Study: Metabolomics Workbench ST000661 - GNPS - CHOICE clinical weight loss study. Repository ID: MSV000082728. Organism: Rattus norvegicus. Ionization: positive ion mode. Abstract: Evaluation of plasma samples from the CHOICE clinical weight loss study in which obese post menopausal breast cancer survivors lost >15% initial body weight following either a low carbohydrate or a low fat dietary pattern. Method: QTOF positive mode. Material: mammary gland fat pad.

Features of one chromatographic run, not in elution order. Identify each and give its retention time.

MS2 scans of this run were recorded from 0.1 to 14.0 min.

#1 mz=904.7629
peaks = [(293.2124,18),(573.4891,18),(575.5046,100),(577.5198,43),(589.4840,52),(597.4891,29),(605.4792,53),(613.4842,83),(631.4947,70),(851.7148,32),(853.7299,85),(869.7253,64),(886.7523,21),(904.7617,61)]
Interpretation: Ion formula C55H102NO8+; adduct and structure open. Likely class: Glycerolipids. Confidence 0.99. tR 539 s.
Fragment ions: m/z 904.7617 C55H102NO8+ precursor; m/z 886.7523 C55H100NO7+ (H2O lost); m/z 869.7253 C55H97O7+ (H2O + NH3 lost); m/z 851.7148 C55H95O6+ (2 H2O + NH3 lost); m/z 631.4947 C39H67O6+; m/z 605.4792 C37H65O6+; m/z 589.4840 C37H65O5+; m/z 577.5198 C37H69O4+; m/z 575.5046 C37H67O4+; m/z 573.4891 C37H65O4+; m/z 293.2124 C18H29O3+

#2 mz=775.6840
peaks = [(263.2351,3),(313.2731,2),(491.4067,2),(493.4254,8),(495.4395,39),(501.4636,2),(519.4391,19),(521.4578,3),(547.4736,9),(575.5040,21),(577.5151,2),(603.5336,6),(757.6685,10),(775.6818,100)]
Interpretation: C49H91O6+; most likely C49H90O6 as [M+H]+. No structure assigned. Likely class: Glycerolipids. Confidence 0.99. tR 590 s.
Fragment ions: m/z 775.6818 C49H91O6+ precursor; m/z 757.6685 C49H89O5+ (H2O lost); m/z 603.5336 C39H71O4+; m/z 575.5040 C37H67O4+; m/z 547.4736 C35H63O4+; m/z 521.4578 C33H61O4+; m/z 495.4395 C31H59O4+; m/z 493.4254 C31H57O4+; m/z 313.2731 C19H37O3+

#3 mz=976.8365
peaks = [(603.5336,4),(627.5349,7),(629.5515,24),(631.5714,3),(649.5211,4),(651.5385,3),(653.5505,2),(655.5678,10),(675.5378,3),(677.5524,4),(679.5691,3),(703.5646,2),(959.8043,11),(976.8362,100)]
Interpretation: Ion formula probably C63H110NO6+. tR 630 s.
Fragment ions: m/z 976.8362 C63H110NO6+ precursor; m/z 959.8043 C63H107O6+ (NH3 lost); m/z 703.5646 C47H75O4+; m/z 679.5691 C45H75O4+; m/z 677.5524 C45H73O4+; m/z 675.5378 C45H71O4+; m/z 655.5678 C43H75O4+; m/z 653.5505 C43H73O4+; m/z 651.5385 C43H71O4+; m/z 649.5211 C43H69O4+; m/z 629.5515 C41H73O4+; m/z 627.5349 C41H71O4+; m/z 603.5336 C39H71O4+

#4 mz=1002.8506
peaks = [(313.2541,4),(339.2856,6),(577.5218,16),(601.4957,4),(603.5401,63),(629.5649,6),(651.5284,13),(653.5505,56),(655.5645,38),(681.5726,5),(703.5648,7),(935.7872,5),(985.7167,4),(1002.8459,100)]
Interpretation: Ion formula C65H112NO6+; adduct and structure open. Likely class: Glycerolipids. Confidence 0.95. tR 633 s.
Fragment ions: m/z 1002.8459 C65H112NO6+ precursor; m/z 935.7872 C64H103O4+ (CH9NO2 lost); m/z 703.5648 C47H75O4+; m/z 655.5645 C43H75O4+; m/z 653.5505 C43H73O4+; m/z 629.5649 C45H73O+; m/z 577.5218 C37H69O4+; m/z 313.2541 C22H33O+

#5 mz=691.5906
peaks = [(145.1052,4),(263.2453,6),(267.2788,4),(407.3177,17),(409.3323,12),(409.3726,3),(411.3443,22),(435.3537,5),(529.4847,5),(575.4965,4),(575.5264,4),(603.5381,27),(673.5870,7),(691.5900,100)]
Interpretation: Ion formula probably C43H79O6+. tR 536 s.
Fragment ions: m/z 691.5900 C43H79O6+ precursor; m/z 603.5381 C39H71O4+ (C4H8O2 lost); m/z 575.5264 C34H71O6+; m/z 529.4847 C32H65O5+; m/z 409.3323 C25H45O4+; m/z 407.3177 C25H43O4+

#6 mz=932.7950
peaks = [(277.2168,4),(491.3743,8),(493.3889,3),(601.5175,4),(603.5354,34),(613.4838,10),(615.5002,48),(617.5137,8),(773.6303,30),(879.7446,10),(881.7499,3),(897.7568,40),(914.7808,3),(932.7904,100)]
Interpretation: Tentative: TG 54:4;O2 (C57H102O8, [M+NH4]+). Belongs to triacylglycerol. tR 531 s.
Fragment ions: m/z 932.7904 C57H106NO8+ precursor; m/z 897.7568 C57H101O7+ (H2O + NH3 lost); m/z 773.6303 C48H85O7+; m/z 615.5002 C39H67O5+; m/z 493.3889 C30H53O5+; m/z 277.2168 C18H29O2+

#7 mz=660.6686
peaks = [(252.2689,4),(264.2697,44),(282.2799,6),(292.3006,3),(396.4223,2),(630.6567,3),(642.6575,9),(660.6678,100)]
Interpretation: Ion formula C44H86NO2+; adduct and structure open. Likely class: Sphingolipids. Confidence 1.00. tR 558 s.
Fragment ions: m/z 660.6678 C44H86NO2+ precursor; m/z 642.6575 C44H84NO+ (H2O lost); m/z 630.6567 C43H84NO+ (CH2O lost); m/z 292.3006 C20H38N+; m/z 282.2799 C18H36NO+; m/z 264.2697 C18H34N+; m/z 252.2689 C17H34N+

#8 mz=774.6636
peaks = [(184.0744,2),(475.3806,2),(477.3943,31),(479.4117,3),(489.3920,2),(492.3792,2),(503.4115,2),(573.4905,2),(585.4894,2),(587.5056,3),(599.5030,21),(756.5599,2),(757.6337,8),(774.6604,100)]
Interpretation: [M+NH4]+ of TG 45:4, C48H84O6 (rule-based lipid annotation). tR 553 s.
Fragment ions: m/z 774.6604 C48H88NO6+ precursor; m/z 757.6337 C48H85O6+ (NH3 lost); m/z 599.5030 C39H67O4+; m/z 587.5056 C38H67O4+; m/z 585.4894 C38H65O4+; m/z 573.4905 C37H65O4+; m/z 503.4115 C32H55O4+; m/z 479.4117 C30H55O4+; m/z 477.3943 C30H53O4+; m/z 475.3806 C30H51O4+

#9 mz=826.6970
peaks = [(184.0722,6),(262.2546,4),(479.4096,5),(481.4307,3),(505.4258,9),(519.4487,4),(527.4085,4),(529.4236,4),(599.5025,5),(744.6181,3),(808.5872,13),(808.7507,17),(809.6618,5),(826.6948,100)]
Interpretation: Formula only (level 4): ion C52H92NO6+; adduct uncertain. tR 569 s.
Fragment ions: m/z 826.6948 C52H92NO6+ precursor; m/z 744.6181 C46H82NO6+ (C6H10 lost); m/z 599.5025 C39H67O4+; m/z 527.4085 C34H55O4+; m/z 505.4258 C32H57O4+; m/z 481.4307 C33H55NO+•; m/z 479.4096 C30H55O4+; m/z 262.2546 C18H32N+

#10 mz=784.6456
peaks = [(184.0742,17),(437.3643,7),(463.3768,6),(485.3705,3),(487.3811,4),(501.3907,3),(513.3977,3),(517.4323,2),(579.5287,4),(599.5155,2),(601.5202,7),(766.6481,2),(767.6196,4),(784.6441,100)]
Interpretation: [M+NH4]+ of TG 46:6, C49H82O6 (rule-based lipid annotation). tR 541 s.
Fragment ions: m/z 784.6441 C49H86NO6+ precursor; m/z 767.6196 C49H83O6+ (NH3 lost); m/z 601.5202 C39H69O4+; m/z 513.3977 C33H53O4+; m/z 487.3811 C31H51O4+; m/z 437.3643 C27H49O4+

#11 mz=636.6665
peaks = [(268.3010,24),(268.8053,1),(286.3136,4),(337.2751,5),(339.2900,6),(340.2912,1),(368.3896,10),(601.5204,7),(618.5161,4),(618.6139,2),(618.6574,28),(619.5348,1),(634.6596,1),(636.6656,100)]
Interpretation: C42H86NO2+; most likely C42H85NO2 as [M+H]+. No structure assigned. Confidence 0.98. tR 560 s.
Fragment ions: m/z 636.6656 C42H86NO2+ precursor; m/z 618.6574 C42H84NO+ (H2O lost); m/z 368.3896 C24H50NO+; m/z 268.3010 C18H38N+
Structure candidates for C42H85NO2 [M+H]+, most likely first: N-[(2S,3R)-3-hydroxyoctadecan-2-yl]tetracosanamide, CCCCCCCCCCCCCCCCCCCCCCCC(=O)NC(C)C(O)CCCCCCCCCCCCCCC 0.28; something else 0.72

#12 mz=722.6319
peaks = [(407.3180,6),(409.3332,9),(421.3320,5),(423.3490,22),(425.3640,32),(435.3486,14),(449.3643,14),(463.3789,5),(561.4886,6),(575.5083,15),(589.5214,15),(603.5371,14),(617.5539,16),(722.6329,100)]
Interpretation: Lipid: TG 41:2 (C44H80O6, [M+NH4]+). tR 546 s.
Fragment ions: m/z 722.6329 C44H84NO6+ precursor; m/z 617.5539 C40H73O4+; m/z 603.5371 C39H71O4+; m/z 589.5214 C38H69O4+; m/z 575.5083 C37H67O4+; m/z 561.4886 C36H65O4+; m/z 463.3789 C29H51O4+; m/z 449.3643 C28H49O4+; m/z 435.3486 C27H47O4+; m/z 425.3640 C26H49O4+; m/z 423.3490 C26H47O4+; m/z 421.3320 C26H45O4+; m/z 409.3332 C25H45O4+; m/z 407.3180 C25H43O4+

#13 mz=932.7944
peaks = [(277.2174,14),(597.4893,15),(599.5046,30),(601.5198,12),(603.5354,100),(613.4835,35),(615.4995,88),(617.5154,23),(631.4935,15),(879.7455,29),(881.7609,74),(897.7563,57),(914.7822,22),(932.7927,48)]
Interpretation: Ion formula C57H106NO8+; adduct and structure open. Likely class: Glycerolipids. Confidence 0.99. tR 557 s.
Fragment ions: m/z 932.7927 C57H106NO8+ precursor; m/z 914.7822 C57H104NO7+ (H2O lost); m/z 897.7563 C57H101O7+ (H2O + NH3 lost); m/z 879.7455 C57H99O6+ (2 H2O + NH3 lost); m/z 631.4935 C39H67O6+; m/z 617.5154 C39H69O5+; m/z 615.4995 C39H67O5+; m/z 603.5354 C39H71O4+; m/z 601.5198 C39H69O4+; m/z 599.5046 C39H67O4+; m/z 277.2174 C18H29O2+

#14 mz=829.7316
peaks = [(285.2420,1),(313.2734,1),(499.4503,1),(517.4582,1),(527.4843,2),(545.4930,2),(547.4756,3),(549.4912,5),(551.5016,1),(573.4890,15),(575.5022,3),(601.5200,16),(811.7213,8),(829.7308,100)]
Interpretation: C53H97O6+; most likely C53H96O6 as [M+H]+. No structure assigned. Likely class: Glycerolipids. Confidence 0.97. tR 608 s.
Fragment ions: m/z 829.7308 C53H97O6+ precursor; m/z 811.7213 C53H95O5+ (H2O lost); m/z 601.5200 C39H69O4+; m/z 575.5022 C37H67O4+; m/z 573.4890 C37H65O4+; m/z 549.4912 C35H65O4+; m/z 547.4756 C35H63O4+; m/z 545.4930 C36H65O3+; m/z 527.4843 C36H63O2+; m/z 499.4503 C34H59O2+; m/z 313.2734 C19H37O3+; m/z 285.2420 C17H33O3+

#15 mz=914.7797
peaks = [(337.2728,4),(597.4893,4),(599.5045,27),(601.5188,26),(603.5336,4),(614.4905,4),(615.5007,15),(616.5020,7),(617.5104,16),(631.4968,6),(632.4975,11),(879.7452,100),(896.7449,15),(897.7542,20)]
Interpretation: C57H104NO7+; most likely C57H100O7 as [M+NH4]+. No structure assigned. Likely class: Glycerolipids. Confidence 0.91. tR 534 s.
Fragment ions: m/z 897.7542 C57H101O7+ (NH3 lost); m/z 896.7449 C57H100O7+•; m/z 879.7452 C57H99O6+ (H2O + NH3 lost); m/z 631.4968 C39H67O6+; m/z 615.5007 C39H67O5+; m/z 603.5336 C39H71O4+; m/z 601.5188 C39H69O4+; m/z 599.5045 C39H67O4+

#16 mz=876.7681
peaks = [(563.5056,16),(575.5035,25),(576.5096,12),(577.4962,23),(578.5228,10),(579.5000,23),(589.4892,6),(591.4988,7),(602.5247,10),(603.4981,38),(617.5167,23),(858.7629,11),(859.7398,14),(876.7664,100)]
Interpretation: Ion formula C54H102NO7+; adduct and structure open. Confidence 0.95. tR 564 s.
Fragment ions: m/z 876.7664 C54H102NO7+ precursor; m/z 859.7398 C54H99O7+ (NH3 lost); m/z 617.5167 C39H69O5+; m/z 603.4981 C38H67O5+; m/z 591.4988 C37H67O5+; m/z 579.5000 C36H67O5+; m/z 575.5035 C37H67O4+; m/z 563.5056 C36H67O4+

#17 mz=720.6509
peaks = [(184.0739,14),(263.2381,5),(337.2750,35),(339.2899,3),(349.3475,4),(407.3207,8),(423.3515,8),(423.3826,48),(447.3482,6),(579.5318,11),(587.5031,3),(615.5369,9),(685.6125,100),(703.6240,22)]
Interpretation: diacylglycerol; DG 18:2_24:1; C45H82O5; [M+NH4]+. tR 542 s.
Fragment ions: m/z 703.6240 C45H83O5+ (NH3 lost); m/z 685.6125 C45H81O4+ (H2O + NH3 lost); m/z 423.3826 C27H51O3+; m/z 349.3475 C24H45O+; m/z 337.2750 C21H37O3+; m/z 263.2381 C18H31O+

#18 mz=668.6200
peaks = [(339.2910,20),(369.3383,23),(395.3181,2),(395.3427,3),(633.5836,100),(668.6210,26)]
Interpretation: [M+NH4]+ of DG 18:1_20:0, C41H78O5 (rule-based lipid annotation). tR 536 s.
Fragment ions: m/z 668.6210 C41H82NO5+ precursor; m/z 633.5836 C41H77O4+ (H2O + NH3 lost); m/z 369.3383 C23H45O3+; m/z 339.2910 C21H39O3+

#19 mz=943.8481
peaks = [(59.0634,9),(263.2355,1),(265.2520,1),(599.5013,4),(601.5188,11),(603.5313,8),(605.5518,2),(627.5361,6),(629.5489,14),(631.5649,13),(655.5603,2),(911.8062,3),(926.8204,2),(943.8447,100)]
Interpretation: Ion formula C59H111N2O6+; adduct and structure open. This ion alone may not settle the call. Confidence 0.98. tR 640 s.
Fragment ions: m/z 943.8447 C59H111N2O6+ precursor; m/z 926.8204 C59H108NO6+ (NH3 lost); m/z 655.5603 C38H75N2O6+; m/z 605.5518 C39H73O4+; m/z 603.5313 C34H71N2O6+; m/z 599.5013 C34H67N2O6+; m/z 265.2520 C18H33O+

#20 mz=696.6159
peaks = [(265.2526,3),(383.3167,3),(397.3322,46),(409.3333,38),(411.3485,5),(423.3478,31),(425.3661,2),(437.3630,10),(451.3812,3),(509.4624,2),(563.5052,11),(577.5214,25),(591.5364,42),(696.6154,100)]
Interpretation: Level 3: TG 39:1 | C42H78O6 | [M+NH4]+. tR 541 s.
Fragment ions: m/z 696.6154 C42H82NO6+ precursor; m/z 591.5364 C38H71O4+; m/z 577.5214 C37H69O4+; m/z 563.5052 C36H67O4+; m/z 451.3812 C28H51O4+; m/z 437.3630 C27H49O4+; m/z 425.3661 C26H49O4+; m/z 423.3478 C26H47O4+; m/z 411.3485 C25H47O4+; m/z 409.3333 C25H45O4+; m/z 397.3322 C24H45O4+; m/z 383.3167 C23H43O4+; m/z 265.2526 C18H33O+

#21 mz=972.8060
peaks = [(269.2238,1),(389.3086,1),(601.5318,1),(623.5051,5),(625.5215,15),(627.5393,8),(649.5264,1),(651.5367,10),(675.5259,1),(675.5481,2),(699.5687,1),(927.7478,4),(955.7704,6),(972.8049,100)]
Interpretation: Ion formula C63H106NO6+; adduct and structure open. Likely class: Glycerolipids. Confidence 0.97. tR 610 s.
Fragment ions: m/z 972.8049 C63H106NO6+ precursor; m/z 927.7478 C61H99O6+ (C2H7N lost); m/z 675.5481 C41H73NO6+•; m/z 651.5367 C43H71O4+; m/z 625.5215 C41H69O4+; m/z 623.5051 C41H67O4+

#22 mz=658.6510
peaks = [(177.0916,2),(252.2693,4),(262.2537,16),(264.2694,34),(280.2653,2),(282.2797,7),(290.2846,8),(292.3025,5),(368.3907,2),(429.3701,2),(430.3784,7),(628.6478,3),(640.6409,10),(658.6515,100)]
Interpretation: Ion formula C44H84NO2+; adduct and structure open. Confidence 0.99. tR 536 s.
Fragment ions: m/z 658.6515 C44H84NO2+ precursor; m/z 640.6409 C44H82NO+ (H2O lost); m/z 368.3907 C24H50NO+; m/z 292.3025 C20H38N+; m/z 290.2846 C20H36N+; m/z 282.2797 C18H36NO+; m/z 280.2653 C18H34NO+; m/z 264.2694 C18H34N+; m/z 262.2537 C18H32N+; m/z 252.2693 C17H34N+; m/z 177.0916 C11H13O2+

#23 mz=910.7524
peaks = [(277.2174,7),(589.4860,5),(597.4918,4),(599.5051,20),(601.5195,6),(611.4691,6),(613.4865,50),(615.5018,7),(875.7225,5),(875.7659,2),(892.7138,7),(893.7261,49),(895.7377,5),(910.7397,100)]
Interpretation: Ion formula C55H101NNaO7+; adduct and structure open. This ion alone may not settle the call. Confidence 0.97. tR 543 s.
Fragment ions: m/z 910.7397 C55H101NNaO7+ precursor; m/z 893.7261 C55H98NaO7+ (NH3 lost); m/z 615.5018 C39H67O5+; m/z 613.4865 C39H65O5+; m/z 611.4691 C37H64NaO5+; m/z 597.4918 C39H65O4+; m/z 589.4860 C37H65O5+; m/z 277.2174 C18H29O2+

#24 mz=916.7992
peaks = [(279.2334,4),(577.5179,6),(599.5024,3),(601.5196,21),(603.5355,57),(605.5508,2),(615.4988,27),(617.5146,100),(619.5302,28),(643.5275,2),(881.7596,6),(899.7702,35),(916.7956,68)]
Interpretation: C57H106NO7+; most likely C57H102O7 as [M+NH4]+. No structure assigned. Confidence 0.99. tR 577 s.
Fragment ions: m/z 916.7956 C57H106NO7+ precursor; m/z 899.7702 C57H103O7+ (NH3 lost); m/z 881.7596 C57H101O6+ (H2O + NH3 lost); m/z 619.5302 C39H71O5+; m/z 617.5146 C39H69O5+; m/z 615.4988 C39H67O5+; m/z 603.5355 C39H71O4+; m/z 601.5196 C39H69O4+; m/z 577.5179 C37H69O4+

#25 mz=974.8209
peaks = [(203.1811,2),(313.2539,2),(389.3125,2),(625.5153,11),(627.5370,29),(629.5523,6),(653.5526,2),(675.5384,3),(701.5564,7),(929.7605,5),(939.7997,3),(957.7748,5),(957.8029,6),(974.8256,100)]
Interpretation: C63H108NO6+; most likely C63H104O6 as [M+NH4]+. No structure assigned. Confidence 0.98. tR 622 s.
Fragment ions: m/z 974.8256 C63H108NO6+ precursor; m/z 929.7605 C61H101O6+ (C2H7N lost); m/z 701.5564 C47H73O4+; m/z 675.5384 C45H71O4+; m/z 653.5526 C43H73O4+; m/z 629.5523 C41H73O4+; m/z 627.5370 C41H71O4+; m/z 313.2539 C22H33O+; m/z 203.1811 C15H23+

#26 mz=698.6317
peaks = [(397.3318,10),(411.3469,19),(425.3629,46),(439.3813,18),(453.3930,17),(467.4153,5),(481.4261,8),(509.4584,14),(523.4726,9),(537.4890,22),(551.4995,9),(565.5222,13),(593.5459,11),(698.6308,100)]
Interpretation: Lipid: TG 39:0 (C42H80O6, [M+NH4]+). tR 558 s.
Fragment ions: m/z 698.6308 C42H84NO6+ precursor; m/z 565.5222 C36H69O4+; m/z 537.4890 C34H65O4+; m/z 523.4726 C33H63O4+; m/z 509.4584 C32H61O4+; m/z 481.4261 C30H57O4+; m/z 453.3930 C28H53O4+; m/z 439.3813 C27H51O4+; m/z 425.3629 C26H49O4+; m/z 411.3469 C25H47O4+; m/z 397.3318 C24H45O4+

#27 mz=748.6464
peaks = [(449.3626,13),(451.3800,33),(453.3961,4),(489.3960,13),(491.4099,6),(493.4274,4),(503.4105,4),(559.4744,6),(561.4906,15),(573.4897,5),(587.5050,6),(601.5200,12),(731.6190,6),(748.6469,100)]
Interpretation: triacylglycerol; TG 43:3; C46H82O6; [M+NH4]+. tR 548 s.
Fragment ions: m/z 748.6469 C46H86NO6+ precursor; m/z 731.6190 C46H83O6+ (NH3 lost); m/z 601.5200 C39H69O4+; m/z 587.5050 C38H67O4+; m/z 573.4897 C37H65O4+; m/z 561.4906 C36H65O4+; m/z 559.4744 C36H63O4+; m/z 503.4105 C32H55O4+; m/z 493.4274 C31H57O4+; m/z 491.4099 C31H55O4+; m/z 489.3960 C31H53O4+; m/z 453.3961 C28H53O4+; m/z 451.3800 C28H51O4+; m/z 449.3626 C28H49O4+

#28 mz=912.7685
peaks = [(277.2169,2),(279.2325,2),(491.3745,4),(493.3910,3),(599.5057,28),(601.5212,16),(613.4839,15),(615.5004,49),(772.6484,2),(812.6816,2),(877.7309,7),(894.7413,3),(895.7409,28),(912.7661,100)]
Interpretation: Ion formula C57H102NO7+; adduct and structure open. Likely class: Glycerolipids. Confidence 1.00. tR 543 s.
Fragment ions: m/z 912.7661 C57H102NO7+ precursor; m/z 895.7409 C57H99O7+ (NH3 lost); m/z 877.7309 C57H97O6+ (H2O + NH3 lost); m/z 812.6816 C51H90NO6+; m/z 772.6484 C48H86NO6+; m/z 615.5004 C39H67O5+; m/z 613.4839 C39H65O5+; m/z 601.5212 C39H69O4+; m/z 599.5057 C39H67O4+; m/z 493.3910 C30H53O5+; m/z 491.3745 C30H51O5+; m/z 279.2325 C18H31O2+; m/z 277.2169 C18H29O2+
